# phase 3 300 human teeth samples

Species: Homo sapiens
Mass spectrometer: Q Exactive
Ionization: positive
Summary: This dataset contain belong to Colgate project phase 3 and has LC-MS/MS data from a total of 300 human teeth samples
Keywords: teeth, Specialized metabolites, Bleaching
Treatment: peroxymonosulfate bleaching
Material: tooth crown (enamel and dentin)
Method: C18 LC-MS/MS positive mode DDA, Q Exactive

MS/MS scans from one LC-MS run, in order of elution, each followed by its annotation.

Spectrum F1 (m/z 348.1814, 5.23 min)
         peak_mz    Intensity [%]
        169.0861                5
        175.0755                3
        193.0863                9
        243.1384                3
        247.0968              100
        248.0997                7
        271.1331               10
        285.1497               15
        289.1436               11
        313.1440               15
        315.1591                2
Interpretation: Likely formula C19H22O5 ([M+NH4]+, ion C19H26NO5+). Confidence 0.98.
Annotated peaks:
169.0861 C9H13O3+
193.0863 C11H13O3+
247.0968 C14H15O4+
271.1331 C17H19O3+
285.1497 C18H21O3+
289.1436 C17H21O4+
313.1440 C19H21O4+

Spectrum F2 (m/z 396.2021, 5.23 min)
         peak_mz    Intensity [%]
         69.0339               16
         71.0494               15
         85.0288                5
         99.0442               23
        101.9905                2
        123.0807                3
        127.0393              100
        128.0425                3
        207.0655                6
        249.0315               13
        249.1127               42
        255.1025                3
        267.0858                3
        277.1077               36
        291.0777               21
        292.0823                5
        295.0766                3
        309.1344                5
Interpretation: Likely formula C20H26O7 ([M+NH4]+, ion C20H30NO7+). Confidence 0.96.
Annotated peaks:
69.0339 C4H5O+
71.0494 C4H7O+
85.0288 C4H5O2+
99.0442 C5H7O2+
127.0393 C6H7O3+
207.0655 C11H11O4+
249.1127 C14H17O4+
277.1077 C15H17O5+
309.1344 C16H21O6+

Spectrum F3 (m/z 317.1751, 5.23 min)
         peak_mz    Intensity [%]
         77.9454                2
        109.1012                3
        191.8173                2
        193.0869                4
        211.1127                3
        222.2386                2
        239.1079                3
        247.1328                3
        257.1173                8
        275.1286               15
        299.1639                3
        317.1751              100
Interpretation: Ion formula C19H25O4+; adduct and structure open. Confidence 0.98.
Annotated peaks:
109.1012 C8H13+
193.0869 C11H13O3+
211.1127 C15H15O+
239.1079 C16H15O2+
247.1328 C15H19O3+
257.1173 C16H17O3+
275.1286 C16H19O4+
299.1639 C19H23O3+
317.1751 precursor

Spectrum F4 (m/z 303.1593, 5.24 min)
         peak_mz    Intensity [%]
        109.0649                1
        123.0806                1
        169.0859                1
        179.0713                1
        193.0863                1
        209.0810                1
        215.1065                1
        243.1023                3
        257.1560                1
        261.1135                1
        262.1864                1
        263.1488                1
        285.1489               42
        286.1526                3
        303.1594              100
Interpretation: Likely formula C18H22O4 ([M+H]+, ion C18H23O4+). Confidence 0.92.
Ranked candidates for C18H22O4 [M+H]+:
CC1=CC2c3c(cc(C)c(C(=O)O)c3O)OC(C)(C)C2CC1 0.26
CC1=C2OC3=CC4CCCCC4OC3C2C(=O)C(C)(C)C1=O 0.06
CCCc1cc(O)c(C2C=C(C)CCC2)c2c1C(=O)OCO2 0.06
C=CCCC1(C)C=Cc2c(cc(CCC)c(C(=O)O)c2O)O1 0.03
something else 0.59
Annotated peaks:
243.1023 C15H15O3+
285.1489 C18H21O3+
303.1594 precursor

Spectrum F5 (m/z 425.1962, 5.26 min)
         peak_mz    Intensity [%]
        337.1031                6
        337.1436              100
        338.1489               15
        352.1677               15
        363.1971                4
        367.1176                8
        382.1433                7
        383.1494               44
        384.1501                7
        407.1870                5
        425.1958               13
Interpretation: Best ion formula, uncertain: C25H29O6+. Confidence 0.62.
Annotated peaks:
337.1436 C21H21O4+
352.1677 C22H24O4+•
367.1176 C21H19O6+
383.1494 C22H23O6+
407.1870 C25H27O5+
425.1958 precursor

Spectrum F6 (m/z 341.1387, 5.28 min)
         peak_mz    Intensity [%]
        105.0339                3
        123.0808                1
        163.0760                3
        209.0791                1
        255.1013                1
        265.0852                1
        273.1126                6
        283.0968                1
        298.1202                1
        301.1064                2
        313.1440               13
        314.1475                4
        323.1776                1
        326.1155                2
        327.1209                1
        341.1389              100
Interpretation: Ion formula C20H21O5+; adduct and structure open. Confidence 0.98.
Annotated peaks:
105.0339 C7H5O+
163.0760 C10H11O2+
255.1013 C16H15O3+
273.1126 C16H17O4+
283.0968 C17H15O4+
301.1064 C17H17O5+
313.1440 C19H21O4+
326.1155 C19H18O5+•
341.1389 precursor

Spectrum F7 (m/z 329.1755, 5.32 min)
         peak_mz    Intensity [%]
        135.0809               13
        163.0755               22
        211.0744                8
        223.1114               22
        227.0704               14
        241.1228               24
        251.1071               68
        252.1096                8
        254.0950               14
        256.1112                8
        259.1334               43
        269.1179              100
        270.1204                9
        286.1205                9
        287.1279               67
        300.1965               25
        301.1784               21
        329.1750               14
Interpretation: Ion formula C20H25O4+; adduct and structure open. Confidence 1.00.
Annotated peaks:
135.0809 C9H11O+
163.0755 C10H11O2+
223.1114 C16H15O+
227.0704 C14H11O3+
241.1228 C16H17O2+
251.1071 C17H15O2+
254.0950 C16H14O3+•
259.1334 C16H19O3+
269.1179 C17H17O3+
287.1279 C17H19O4+
329.1750 precursor

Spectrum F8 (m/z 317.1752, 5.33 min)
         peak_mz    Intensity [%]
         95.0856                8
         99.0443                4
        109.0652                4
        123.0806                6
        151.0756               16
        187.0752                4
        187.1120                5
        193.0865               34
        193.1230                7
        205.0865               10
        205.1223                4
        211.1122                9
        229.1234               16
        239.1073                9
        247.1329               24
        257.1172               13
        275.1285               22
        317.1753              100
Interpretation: Ion formula C19H25O4+; adduct and structure open. Confidence 1.00.
Annotated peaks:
95.0856 C7H11+
99.0443 C5H7O2+
109.0652 C7H9O+
151.0756 C9H11O2+
187.0752 C12H11O2+
187.1120 C13H15O+
193.0865 C11H13O3+
193.1230 C12H17O2+
205.0865 C12H13O3+
205.1223 C13H17O2+
211.1122 C15H15O+
229.1234 C15H17O2+
239.1073 C16H15O2+
247.1329 C15H19O3+
257.1172 C16H17O3+
275.1285 C16H19O4+
317.1753 precursor

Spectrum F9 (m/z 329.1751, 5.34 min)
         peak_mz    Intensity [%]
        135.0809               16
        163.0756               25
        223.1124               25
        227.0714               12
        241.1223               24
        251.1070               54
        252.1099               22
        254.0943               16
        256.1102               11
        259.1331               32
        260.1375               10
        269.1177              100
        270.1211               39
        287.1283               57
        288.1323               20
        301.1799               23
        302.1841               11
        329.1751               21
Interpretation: Ion formula C20H25O4+; adduct and structure open. Confidence 1.00.
Annotated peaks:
135.0809 C9H11O+
163.0756 C10H11O2+
223.1124 C16H15O+
227.0714 C14H11O3+
241.1223 C16H17O2+
251.1070 C17H15O2+
254.0943 C16H14O3+•
256.1102 C16H16O3+•
259.1331 C16H19O3+
269.1177 C17H17O3+
287.1283 C17H19O4+
301.1799 C19H25O3+
329.1751 precursor

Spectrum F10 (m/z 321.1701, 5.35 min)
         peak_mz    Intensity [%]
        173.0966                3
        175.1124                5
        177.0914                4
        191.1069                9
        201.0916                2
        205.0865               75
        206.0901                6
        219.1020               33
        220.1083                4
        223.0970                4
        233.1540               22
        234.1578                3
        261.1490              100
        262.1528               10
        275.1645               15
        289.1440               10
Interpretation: Likely formula C18H24O5 ([M+H]+, ion C18H25O5+). Confidence 0.91.
Annotated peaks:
175.1124 C12H15O+
191.1069 C12H15O2+
205.0865 C12H13O3+
219.1020 C13H15O3+
233.1540 C15H21O2+
261.1490 C16H21O3+
275.1645 C17H23O3+
289.1440 C17H21O4+

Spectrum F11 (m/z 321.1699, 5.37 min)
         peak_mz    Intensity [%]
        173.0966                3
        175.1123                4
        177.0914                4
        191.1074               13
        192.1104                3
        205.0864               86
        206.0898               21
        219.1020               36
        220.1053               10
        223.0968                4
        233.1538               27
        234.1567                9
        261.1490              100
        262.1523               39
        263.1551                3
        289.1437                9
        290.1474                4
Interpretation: Likely formula C18H24O5 ([M+H]+, ion C18H25O5+). Confidence 0.91.
Annotated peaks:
175.1123 C12H15O+
191.1074 C12H15O2+
205.0864 C12H13O3+
219.1020 C13H15O3+
233.1538 C15H21O2+
261.1490 C16H21O3+
289.1437 C17H21O4+

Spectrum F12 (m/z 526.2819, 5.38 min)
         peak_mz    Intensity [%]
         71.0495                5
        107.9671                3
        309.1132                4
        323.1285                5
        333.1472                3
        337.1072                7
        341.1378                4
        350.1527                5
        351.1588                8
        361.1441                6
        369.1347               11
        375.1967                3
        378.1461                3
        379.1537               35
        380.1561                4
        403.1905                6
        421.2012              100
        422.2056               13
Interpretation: Ion formula C30H40NO7+; adduct and structure open. This ion alone may not settle the call. Confidence 0.90.
Annotated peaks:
71.0495 C4H7O+
323.1285 C20H19O4+
337.1072 C20H17O5+
351.1588 C22H23O4+
369.1347 C21H21O6+
379.1537 C23H23O5+
421.2012 C26H29O5+

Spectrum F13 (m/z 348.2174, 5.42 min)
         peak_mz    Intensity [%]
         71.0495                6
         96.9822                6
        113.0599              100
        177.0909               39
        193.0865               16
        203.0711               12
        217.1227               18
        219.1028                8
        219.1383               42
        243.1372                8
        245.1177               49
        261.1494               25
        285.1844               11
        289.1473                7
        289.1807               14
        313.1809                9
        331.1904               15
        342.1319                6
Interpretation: Likely formula C20H26O4 ([M+NH4]+, ion C20H30NO4+). Confidence 0.97.
Annotated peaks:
71.0495 C4H7O+
113.0599 C6H9O2+
177.0909 C11H13O2+
193.0865 C11H13O3+
203.0711 C12H11O3+
217.1227 C14H17O2+
219.1028 C13H15O3+
219.1383 C14H19O2+
245.1177 C15H17O3+
261.1494 C16H21O3+
285.1844 C19H25O2+
289.1807 C18H25O3+
313.1809 C20H25O3+
331.1904 C20H27O4+

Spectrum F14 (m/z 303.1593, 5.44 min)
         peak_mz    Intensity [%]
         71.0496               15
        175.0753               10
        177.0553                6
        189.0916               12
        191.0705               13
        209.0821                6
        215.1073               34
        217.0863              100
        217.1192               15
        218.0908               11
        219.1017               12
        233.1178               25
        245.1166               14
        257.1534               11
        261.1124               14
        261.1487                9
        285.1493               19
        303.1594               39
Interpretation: Ion formula C18H23O4+; adduct and structure open. Confidence 1.00.
Annotated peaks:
71.0496 C4H7O+
175.0753 C11H11O2+
177.0553 C10H9O3+
189.0916 C12H13O2+
191.0705 C11H11O3+
209.0821 C11H13O4+
215.1073 C14H15O2+
217.0863 C13H13O3+
219.1017 C13H15O3+
233.1178 C14H17O3+
245.1166 C15H17O3+
257.1534 C17H21O2+
261.1124 C15H17O4+
261.1487 C16H21O3+
285.1493 C18H21O3+
303.1594 precursor

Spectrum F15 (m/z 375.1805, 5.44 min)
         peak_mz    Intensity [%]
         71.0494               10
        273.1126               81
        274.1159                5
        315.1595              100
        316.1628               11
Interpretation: Likely formula C21H26O6 ([M+H]+, ion C21H27O6+). Confidence 0.99.
Annotated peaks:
71.0494 C4H7O+
273.1126 C16H17O4+
315.1595 C19H23O4+

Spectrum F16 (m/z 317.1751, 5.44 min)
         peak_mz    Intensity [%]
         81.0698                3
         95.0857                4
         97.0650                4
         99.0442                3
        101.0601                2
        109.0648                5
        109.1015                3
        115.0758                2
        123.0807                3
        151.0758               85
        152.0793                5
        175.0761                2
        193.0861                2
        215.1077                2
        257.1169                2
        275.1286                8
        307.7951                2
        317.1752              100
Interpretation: Ion formula C19H25O4+; adduct and structure open. Confidence 1.00.
Annotated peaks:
95.0857 C7H11+
97.0650 C6H9O+
109.0648 C7H9O+
151.0758 C9H11O2+
275.1286 C16H19O4+
317.1752 precursor

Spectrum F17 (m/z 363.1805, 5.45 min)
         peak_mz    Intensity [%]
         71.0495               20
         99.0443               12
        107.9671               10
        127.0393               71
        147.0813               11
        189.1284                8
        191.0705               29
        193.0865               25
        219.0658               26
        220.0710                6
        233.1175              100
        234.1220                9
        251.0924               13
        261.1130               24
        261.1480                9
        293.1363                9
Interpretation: Likely formula C20H26O6 ([M+H]+, ion C20H27O6+). Confidence 0.95.
Annotated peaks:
71.0495 C4H7O+
99.0443 C5H7O2+
127.0393 C6H7O3+
147.0813 C10H11O+
189.1284 C13H17O+
191.0705 C11H11O3+
193.0865 C11H13O3+
219.0658 C12H11O4+
233.1175 C14H17O3+
251.0924 C13H15O5+
261.1130 C15H17O4+
261.1480 C16H21O3+

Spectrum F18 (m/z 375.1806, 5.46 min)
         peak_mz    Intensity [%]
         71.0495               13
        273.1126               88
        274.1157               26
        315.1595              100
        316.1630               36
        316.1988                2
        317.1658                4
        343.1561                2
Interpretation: Likely formula C21H26O6 ([M+H]+, ion C21H27O6+). Confidence 0.99.
Annotated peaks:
71.0495 C4H7O+
273.1126 C16H17O4+
315.1595 C19H23O4+

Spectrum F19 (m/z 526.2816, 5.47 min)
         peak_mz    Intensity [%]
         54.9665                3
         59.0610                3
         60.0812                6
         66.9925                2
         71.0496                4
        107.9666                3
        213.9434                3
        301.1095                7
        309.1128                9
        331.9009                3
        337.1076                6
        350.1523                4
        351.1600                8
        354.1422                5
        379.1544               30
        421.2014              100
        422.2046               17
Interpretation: Ion formula C30H40NO7+; adduct and structure open. This ion alone may not settle the call. Confidence 0.93.
Annotated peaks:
60.0812 C3H10N+
309.1128 C19H17O4+
337.1076 C20H17O5+
351.1600 C22H23O4+
379.1544 C23H23O5+
421.2014 C26H29O5+

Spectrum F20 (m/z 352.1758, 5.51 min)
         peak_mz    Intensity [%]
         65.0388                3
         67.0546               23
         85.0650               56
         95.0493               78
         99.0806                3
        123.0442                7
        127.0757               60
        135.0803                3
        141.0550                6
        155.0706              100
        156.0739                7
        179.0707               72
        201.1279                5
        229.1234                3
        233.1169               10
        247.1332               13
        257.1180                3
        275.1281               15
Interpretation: Likely formula C18H22O6 ([M+NH4]+, ion C18H26NO6+). Confidence 0.97.
Annotated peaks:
67.0546 C5H7+
85.0650 C5H9O+
95.0493 C6H7O+
123.0442 C7H7O2+
127.0757 C7H11O2+
141.0550 C7H9O3+
155.0706 C8H11O3+
179.0707 C10H11O3+
201.1279 C14H17O+
233.1169 C14H17O3+
247.1332 C15H19O3+
275.1281 C16H19O4+

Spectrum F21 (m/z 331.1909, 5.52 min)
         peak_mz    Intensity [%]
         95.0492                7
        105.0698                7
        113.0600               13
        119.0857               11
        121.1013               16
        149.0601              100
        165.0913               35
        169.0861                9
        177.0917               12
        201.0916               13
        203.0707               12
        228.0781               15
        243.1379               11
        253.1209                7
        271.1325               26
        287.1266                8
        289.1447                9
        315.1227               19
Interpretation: Ion formula C20H27O4+; adduct and structure open. Confidence 1.00.
Annotated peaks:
95.0492 C6H7O+
105.0698 C8H9+
113.0600 C6H9O2+
119.0857 C9H11+
121.1013 C9H13+
149.0601 C9H9O2+
165.0913 C10H13O2+
169.0861 C9H13O3+
177.0917 C11H13O2+
201.0916 C13H13O2+
203.0707 C12H11O3+
228.0781 C14H12O3+•
243.1379 C16H19O2+
271.1325 C17H19O3+
289.1447 C17H21O4+

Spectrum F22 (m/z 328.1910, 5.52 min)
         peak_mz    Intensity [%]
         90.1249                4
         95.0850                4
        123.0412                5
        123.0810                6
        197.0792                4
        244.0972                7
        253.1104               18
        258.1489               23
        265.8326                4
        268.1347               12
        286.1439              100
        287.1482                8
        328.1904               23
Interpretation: Ion formula C20H26NO3+; adduct and structure open. Confidence 0.96.
Annotated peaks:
95.0850 C7H11+
244.0972 C14H14NO3+
253.1104 C16H15NO2+•
258.1489 C16H20NO2+
268.1347 C17H18NO2+
286.1439 C17H20NO3+
328.1904 precursor

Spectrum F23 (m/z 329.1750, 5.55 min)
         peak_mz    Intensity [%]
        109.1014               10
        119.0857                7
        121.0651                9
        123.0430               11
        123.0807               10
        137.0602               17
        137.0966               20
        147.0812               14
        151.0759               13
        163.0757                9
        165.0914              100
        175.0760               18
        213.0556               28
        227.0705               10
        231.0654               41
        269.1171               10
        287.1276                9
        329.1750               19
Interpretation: Ion formula C20H25O4+; adduct and structure open. Confidence 1.00.
Annotated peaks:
109.1014 C8H13+
119.0857 C9H11+
121.0651 C8H9O+
137.0602 C8H9O2+
137.0966 C9H13O+
147.0812 C10H11O+
151.0759 C9H11O2+
163.0757 C10H11O2+
165.0914 C10H13O2+
175.0760 C11H11O2+
213.0556 C13H9O3+
227.0705 C14H11O3+
231.0654 C13H11O4+
269.1171 C17H17O3+
287.1276 C17H19O4+
329.1750 precursor

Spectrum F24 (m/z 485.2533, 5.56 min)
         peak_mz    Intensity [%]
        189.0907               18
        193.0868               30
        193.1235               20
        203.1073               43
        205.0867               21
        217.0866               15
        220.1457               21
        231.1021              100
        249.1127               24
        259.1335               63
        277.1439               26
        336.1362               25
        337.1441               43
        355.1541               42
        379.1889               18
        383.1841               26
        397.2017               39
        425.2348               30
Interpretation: Likely formula C28H36O7 ([M+H]+, ion C28H37O7+). Confidence 0.92.
Ranked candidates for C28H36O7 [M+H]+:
CCCc1c(OCCCOc2ccc(C(C)=O)c(OC)c2CCC)ccc2c1OC(C(=O)O)CC2 0.10
something else 0.90
Annotated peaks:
189.0907 C12H13O2+
193.0868 C11H13O3+
193.1235 C12H17O2+
203.1073 C13H15O2+
205.0867 C12H13O3+
217.0866 C13H13O3+
220.1457 C14H20O2+•
231.1021 C14H15O3+
249.1127 C14H17O4+
259.1335 C16H19O3+
277.1439 C16H21O4+
336.1362 C21H20O4+•
337.1441 C21H21O4+
355.1541 C21H23O5+
397.2017 C24H29O5+
425.2348 C26H33O5+

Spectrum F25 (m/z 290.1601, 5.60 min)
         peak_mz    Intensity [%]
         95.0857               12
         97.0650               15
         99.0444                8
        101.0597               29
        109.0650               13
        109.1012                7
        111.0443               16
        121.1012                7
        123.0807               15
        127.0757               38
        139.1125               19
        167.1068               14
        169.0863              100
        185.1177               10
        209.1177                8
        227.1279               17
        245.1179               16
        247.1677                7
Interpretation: Likely formula C13H20O6 ([M+NH4]+, ion C13H24NO6+). Confidence 0.91.
Annotated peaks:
95.0857 C7H11+
97.0650 C6H9O+
99.0444 C5H7O2+
101.0597 C5H9O2+
109.0650 C7H9O+
109.1012 C8H13+
111.0443 C6H7O2+
121.1012 C9H13+
127.0757 C7H11O2+
139.1125 C9H15O+
167.1068 C10H15O2+
169.0863 C9H13O3+
185.1177 C10H17O3+
209.1177 C12H17O3+
227.1279 C12H19O4+

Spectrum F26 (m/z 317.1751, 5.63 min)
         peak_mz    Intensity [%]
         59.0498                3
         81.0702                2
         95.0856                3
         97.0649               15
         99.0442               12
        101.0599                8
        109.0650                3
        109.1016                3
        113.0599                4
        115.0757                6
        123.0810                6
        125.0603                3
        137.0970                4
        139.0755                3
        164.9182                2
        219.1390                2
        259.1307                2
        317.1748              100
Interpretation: Ion formula C19H25O4+; adduct and structure open. Confidence 0.90.
Annotated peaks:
59.0498 C3H7O+
81.0702 C6H9+
95.0856 C7H11+
97.0649 C6H9O+
99.0442 C5H7O2+
101.0599 C5H9O2+
109.0650 C7H9O+
109.1016 C8H13+
113.0599 C6H9O2+
115.0757 C6H11O2+
125.0603 C7H9O2+
137.0970 C9H13O+
139.0755 C8H11O2+
219.1390 C14H19O2+
317.1748 precursor

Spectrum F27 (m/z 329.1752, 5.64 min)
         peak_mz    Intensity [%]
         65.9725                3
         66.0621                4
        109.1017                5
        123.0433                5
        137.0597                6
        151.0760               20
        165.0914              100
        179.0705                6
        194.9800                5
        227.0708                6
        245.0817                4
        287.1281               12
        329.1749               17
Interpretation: Ion formula C20H25O4+; adduct and structure open. Confidence 1.00.
Annotated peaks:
109.1017 C8H13+
137.0597 C8H9O2+
151.0760 C9H11O2+
165.0914 C10H13O2+
179.0705 C10H11O3+
227.0708 C14H11O3+
245.0817 C14H13O4+
287.1281 C17H19O4+
329.1749 precursor

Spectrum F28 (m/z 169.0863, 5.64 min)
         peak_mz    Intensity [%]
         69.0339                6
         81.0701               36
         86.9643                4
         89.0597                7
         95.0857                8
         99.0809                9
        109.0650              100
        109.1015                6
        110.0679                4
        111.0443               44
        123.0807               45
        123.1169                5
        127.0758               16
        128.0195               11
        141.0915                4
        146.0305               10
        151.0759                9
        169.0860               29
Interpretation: Ion formula C9H13O3+; adduct and structure open. Confidence 1.00.
Annotated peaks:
69.0339 C4H5O+
81.0701 C6H9+
89.0597 C4H9O2+
95.0857 C7H11+
99.0809 C6H11O+
109.0650 C7H9O+
111.0443 C6H7O2+
127.0758 C7H11O2+
141.0915 C8H13O2+
151.0759 C9H11O2+
169.0860 precursor

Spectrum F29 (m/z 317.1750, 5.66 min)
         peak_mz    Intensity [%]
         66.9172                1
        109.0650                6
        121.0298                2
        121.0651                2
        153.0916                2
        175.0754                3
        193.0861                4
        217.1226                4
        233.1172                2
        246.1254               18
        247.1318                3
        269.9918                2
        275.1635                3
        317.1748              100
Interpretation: Likely formula C19H24O4 ([M+H]+, ion C19H25O4+). Confidence 0.74.
Annotated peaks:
109.0650 C7H9O+
121.0651 C8H9O+
153.0916 C9H13O2+
175.0754 C11H11O2+
193.0861 C11H13O3+
217.1226 C14H17O2+
233.1172 C14H17O3+
246.1254 C15H18O3+•
275.1635 C17H23O3+
317.1748 precursor
